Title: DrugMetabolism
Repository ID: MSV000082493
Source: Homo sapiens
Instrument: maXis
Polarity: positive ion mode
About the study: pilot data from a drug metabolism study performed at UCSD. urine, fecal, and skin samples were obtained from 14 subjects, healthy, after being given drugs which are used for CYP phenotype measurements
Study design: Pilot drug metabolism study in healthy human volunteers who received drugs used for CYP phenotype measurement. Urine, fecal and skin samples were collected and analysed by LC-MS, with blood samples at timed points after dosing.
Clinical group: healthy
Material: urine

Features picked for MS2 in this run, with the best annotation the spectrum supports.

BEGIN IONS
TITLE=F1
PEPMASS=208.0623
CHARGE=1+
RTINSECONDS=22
191.035 100 C7H11O4S+ (loss of NH3)
119.012 61
208.062 31 precursor
173.042 7
190.050 7
162.052 5
144.043 4
147.026 4
192.031 4 C6H10NO4S+ (loss of CH4)
193.028 4
130.045 2
143.024 2
100.073 2
129.047 2
164.029 2
189.053 2
149.066 1
175.018 1
END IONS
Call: The ion is C7H14NO4S+. Likely class: Carboxylic acids and derivatives.

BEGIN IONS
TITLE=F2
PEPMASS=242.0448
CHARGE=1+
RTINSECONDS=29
152.028 100
201.004 35
242.044 24 precursor
139.020 23 C7H7OS+ (loss of CH6NNaO3)
224.115 5
184.001 4 C5H7NNaO3S+ (loss of C3H6O)
170.038 4
182.064 4
128.036 3
183.051 3
232.027 2
196.088 2
140.102 2
145.045 2
84.074 2
196.105 2
223.107 2
158.086 2
END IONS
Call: Likely formula C8H13NO4S ([M+Na]+, ion C8H13NNaO4S+). Likely class: Carboxylic acids and derivatives. Another ion of the same compound would help confirm this.

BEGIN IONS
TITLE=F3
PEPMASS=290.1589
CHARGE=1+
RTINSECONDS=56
290.159 100 precursor
213.073 10 C10H13O5+ (loss of C3H11NO)
231.086 9 C10H15O6+ (loss of C3H9N)
85.023 7
129.051 7
144.099 2
214.078 2
232.089 1
103.034 1
231.121 1 C11H19O5+ (loss of C2H5NO)
END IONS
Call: The ion is C13H24NO6+.
